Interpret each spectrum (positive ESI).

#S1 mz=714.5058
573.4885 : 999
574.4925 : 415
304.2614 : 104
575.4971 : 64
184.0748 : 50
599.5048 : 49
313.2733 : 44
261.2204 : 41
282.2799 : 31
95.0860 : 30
[M+H]+ of PE 34:3, C39H72NO8P (rule-based lipid annotation). Sum composition; the individual chains are not resolved. Observed at 7.9 min.
Peaks:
261.2204: C18H29O+
304.2614: C20H34NO+
313.2733: C19H37O3+
573.4885: C37H65O4+ loss of C2H8NO4P

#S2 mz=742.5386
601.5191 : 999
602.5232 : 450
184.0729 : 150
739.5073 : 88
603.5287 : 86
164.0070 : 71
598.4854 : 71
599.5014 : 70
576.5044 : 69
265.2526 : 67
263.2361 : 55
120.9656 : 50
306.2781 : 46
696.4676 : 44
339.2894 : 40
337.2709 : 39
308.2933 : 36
The ion is C41H77NO8P+. Likely class: Glycerophospholipids. Observed at 9.1 min.
Peaks:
263.2361: C18H31O+
265.2526: C18H33O+
306.2781: C20H36NO+
599.5014: C39H67O4+ loss of C2H10NO4P
601.5191: C39H69O4+ loss of C2H8NO4P

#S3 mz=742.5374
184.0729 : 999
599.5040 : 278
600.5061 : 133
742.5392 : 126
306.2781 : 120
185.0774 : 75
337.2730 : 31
The ion is C41H77NO8P+. Likely class: Glycerophospholipids. Observed at 8.3 min.
Peaks:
306.2781: C20H36NO+
599.5040: C39H67O4+ loss of C2H10NO4P
742.5392: C41H77NO8P+ precursor

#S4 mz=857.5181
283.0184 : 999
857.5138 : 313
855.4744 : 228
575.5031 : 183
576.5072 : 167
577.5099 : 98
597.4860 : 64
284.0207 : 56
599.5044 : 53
Ion C43H79NaO13P+, likely [M+Na]+ of C43H79O13P; structure open. Likely class: Glycerophospholipids. Observed at 7.6 min.
Peaks:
283.0184: C6H13NaO9P+
857.5138: C43H79NaO13P+ precursor

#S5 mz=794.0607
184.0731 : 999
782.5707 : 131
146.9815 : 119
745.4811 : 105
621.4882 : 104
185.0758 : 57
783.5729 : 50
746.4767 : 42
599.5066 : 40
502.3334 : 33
Unassigned. Observed at 8.7 min.

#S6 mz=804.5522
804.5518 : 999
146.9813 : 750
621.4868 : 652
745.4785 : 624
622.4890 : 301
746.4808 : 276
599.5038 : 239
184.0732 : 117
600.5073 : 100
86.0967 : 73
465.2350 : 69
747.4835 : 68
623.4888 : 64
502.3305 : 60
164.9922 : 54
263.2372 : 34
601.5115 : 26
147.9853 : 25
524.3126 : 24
The ion is C44H80NNaO8P+. Likely class: Glycerophospholipids. Observed at 8.7 min.
Peaks:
86.0967: C5H12N+
146.9813: C2H5NaO4P+
164.9922: C2H7NaO5P+
263.2372: C18H31O+
465.2350: C23H39NaO6P+
745.4785: C41H71NaO8P+ loss of C3H9N
804.5518: C44H80NNaO8P+ precursor

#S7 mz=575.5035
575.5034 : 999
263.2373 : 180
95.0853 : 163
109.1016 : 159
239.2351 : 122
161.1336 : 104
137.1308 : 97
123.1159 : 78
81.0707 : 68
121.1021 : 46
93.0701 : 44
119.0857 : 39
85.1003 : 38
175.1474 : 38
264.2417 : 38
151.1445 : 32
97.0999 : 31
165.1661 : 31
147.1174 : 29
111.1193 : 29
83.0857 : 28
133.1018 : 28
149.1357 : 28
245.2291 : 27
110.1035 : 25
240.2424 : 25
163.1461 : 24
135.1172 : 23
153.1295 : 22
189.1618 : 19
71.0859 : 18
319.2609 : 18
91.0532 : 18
Ion C37H67O4+, likely [M+H-H2O]+ of C37H68O5; structure open. Likely class: Glycerolipids. Observed at 8.5 min.
Peaks:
71.0859: C5H11+
81.0707: C6H9+
83.0857: C6H11+
85.1003: C6H13+
91.0532: C7H7+
93.0701: C7H9+
95.0853: C7H11+
97.0999: C7H13+
109.1016: C8H13+
119.0857: C9H11+
121.1021: C9H13+
123.1159: C9H15+
133.1018: C10H13+
135.1172: C10H15+
147.1174: C11H15+
175.1474: C13H19+
239.2351: C16H31O+
263.2373: C18H31O+
319.2609: C21H35O2+
575.5034: C37H67O4+ precursor

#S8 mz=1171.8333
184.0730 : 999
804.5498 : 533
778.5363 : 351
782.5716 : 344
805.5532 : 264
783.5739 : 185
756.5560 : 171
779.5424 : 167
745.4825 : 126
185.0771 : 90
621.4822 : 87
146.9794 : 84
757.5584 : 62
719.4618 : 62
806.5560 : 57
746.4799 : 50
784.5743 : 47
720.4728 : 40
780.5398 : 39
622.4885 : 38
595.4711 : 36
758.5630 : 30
Unassigned. Observed at 8.8 min.

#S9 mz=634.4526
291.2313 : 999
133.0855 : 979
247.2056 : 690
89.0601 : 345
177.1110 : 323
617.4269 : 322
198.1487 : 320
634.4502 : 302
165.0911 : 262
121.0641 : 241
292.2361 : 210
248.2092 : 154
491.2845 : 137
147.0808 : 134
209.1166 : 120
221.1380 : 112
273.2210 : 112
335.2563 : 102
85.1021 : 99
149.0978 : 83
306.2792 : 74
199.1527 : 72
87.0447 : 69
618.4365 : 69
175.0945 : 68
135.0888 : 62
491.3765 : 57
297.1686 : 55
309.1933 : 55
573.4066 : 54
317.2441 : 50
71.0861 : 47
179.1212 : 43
The ion is C33H64NO10+. Likely class: Phenol ethers. Observed at 7.6 min.
Peaks:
71.0861: C5H11+
85.1021: C6H13+
87.0447: C4H7O2+
89.0601: C4H9O2+
121.0641: C8H9O+
133.0855: C6H13O3+
147.0808: C10H11O+
165.0911: C10H13O2+
177.1110: C8H17O4+
198.1487: C11H20NO2+
209.1166: C12H17O3+
221.1380: C10H21O5+
247.2056: C17H27O+
273.2210: C19H29O+
291.2313: C19H31O2+
297.1686: C16H25O5+
306.2792: C20H36NO+
335.2563: C21H35O3+
491.2845: C24H43O10+ loss of C9H21N
617.4269: C33H61O10+ loss of NH3
634.4502: C33H64NO10+ precursor

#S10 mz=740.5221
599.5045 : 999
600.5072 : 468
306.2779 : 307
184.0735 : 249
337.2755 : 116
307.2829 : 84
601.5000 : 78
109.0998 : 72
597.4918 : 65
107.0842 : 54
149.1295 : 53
The ion is C41H75NO8P+. Likely class: Glycerophospholipids. Observed at 7.2 min.
Peaks:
107.0842: C8H11+
306.2779: C20H36NO+
599.5045: C39H67O4+ loss of C2H8NO4P

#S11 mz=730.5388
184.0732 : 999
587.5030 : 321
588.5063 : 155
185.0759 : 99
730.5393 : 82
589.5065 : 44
PC 32:2, C40H76NO8P, [M+H]+; phosphatidylcholine by its class-specific fragments. Observed at 8.8 min.
Peaks:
587.5030: C38H67O4+ loss of C2H10NO4P
730.5393: C40H77NO8P+ precursor

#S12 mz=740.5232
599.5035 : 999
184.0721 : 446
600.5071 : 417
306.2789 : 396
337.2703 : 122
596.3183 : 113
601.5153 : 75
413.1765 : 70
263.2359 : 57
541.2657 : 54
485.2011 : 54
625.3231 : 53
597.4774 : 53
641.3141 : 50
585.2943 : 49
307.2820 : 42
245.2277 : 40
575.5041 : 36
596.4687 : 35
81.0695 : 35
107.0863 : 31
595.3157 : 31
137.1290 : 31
The ion is C41H75NO8P+. Likely class: Glycerophospholipids. Observed at 7.8 min.
Peaks:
263.2359: C18H31O+
306.2789: C20H36NO+
599.5035: C39H67O4+ loss of C2H8NO4P
601.5153: C39H69O4+ loss of C2H6NO4P

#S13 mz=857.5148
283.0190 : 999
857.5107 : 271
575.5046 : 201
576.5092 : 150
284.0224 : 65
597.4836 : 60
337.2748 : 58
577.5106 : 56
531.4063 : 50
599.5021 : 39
Ion C43H79NaO13P+, likely [M+Na]+ of C43H79O13P; structure open. Likely class: Glycerophospholipids. Observed at 8.1 min.
Peaks:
337.2748: C21H37O3+
531.4063: C33H55O5+
575.5046: C37H67O4+
857.5107: C43H79NaO13P+ precursor

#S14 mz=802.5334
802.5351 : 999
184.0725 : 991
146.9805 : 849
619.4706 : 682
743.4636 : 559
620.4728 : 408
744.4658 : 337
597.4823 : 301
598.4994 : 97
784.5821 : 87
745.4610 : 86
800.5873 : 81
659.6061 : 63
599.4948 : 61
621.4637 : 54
The ion is C44H78NNaO8P+. Likely class: Glycerophospholipids. Observed at 8.3 min.
Peaks:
146.9805: C2H5NaO4P+
620.4728: C35H68NNaO4P+ loss of C9H10O4
743.4636: C41H69NaO8P+ loss of C3H9N
744.4658: C41H70NaO8P+•
802.5351: C44H78NNaO8P+ precursor

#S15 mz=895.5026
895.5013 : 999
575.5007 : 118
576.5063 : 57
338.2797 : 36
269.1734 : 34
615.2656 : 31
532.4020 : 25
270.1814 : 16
Unassigned. Observed at 8.1 min.

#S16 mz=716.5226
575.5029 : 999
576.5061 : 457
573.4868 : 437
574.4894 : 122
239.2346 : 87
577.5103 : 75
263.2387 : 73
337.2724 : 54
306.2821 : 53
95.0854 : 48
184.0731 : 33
Level 3: PE 34:2 | C39H74NO8P | [M+H]+. Sum composition; the individual chains are not resolved. Observed at 8.9 min.
Peaks:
95.0854: C7H11+
337.2724: C21H37O3+
573.4868: C37H65O4+ loss of C2H10NO4P
575.5029: C37H67O4+ loss of C2H8NO4P

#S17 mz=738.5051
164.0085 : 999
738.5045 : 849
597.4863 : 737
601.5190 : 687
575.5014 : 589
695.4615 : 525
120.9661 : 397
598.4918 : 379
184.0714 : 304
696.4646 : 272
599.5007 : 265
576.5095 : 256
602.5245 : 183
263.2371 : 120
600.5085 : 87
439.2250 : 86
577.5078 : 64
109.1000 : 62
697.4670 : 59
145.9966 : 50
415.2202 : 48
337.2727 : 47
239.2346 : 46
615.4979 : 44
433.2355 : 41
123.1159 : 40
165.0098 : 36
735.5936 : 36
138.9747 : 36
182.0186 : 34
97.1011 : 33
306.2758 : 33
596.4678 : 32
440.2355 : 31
The ion is C39H74NNaO8P+. Likely class: Glycerophospholipids. Observed at 9.0 min.
Peaks:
109.1000: C8H13+
123.1159: C9H15+
145.9966: C2H6NNaO3P+
164.0085: C2H8NNaO4P+
263.2371: C18H31O+
415.2202: C19H37NaO6P+
433.2355: C21H38O7P+
599.5007: C37H68NaO4+ loss of C2H6NO4P
695.4615: C37H69NaO8P+ loss of C2H5N
738.5045: C39H74NNaO8P+ precursor

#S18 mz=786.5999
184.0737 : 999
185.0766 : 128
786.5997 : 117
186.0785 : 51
Fragments are those of a phosphatidylcholine. Mass fits PC 36:2, C44H84NO8P, as [M+H]+. Observed at 8.0 min.

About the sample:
Source given for the study: food metagenome
Mass spectrometer: maXis
Sample: setting: solid material, frozen; food category: food_source_plant; material: Grain_mixtures_zoo_foods_corn_base; method: C18 reverse phase UHPLC, ESI positive, Bruker maXis impact HD; extract: ethanol-water (19:1)
Study: GFOP - Food - Beverage - Data set 1
MassIVE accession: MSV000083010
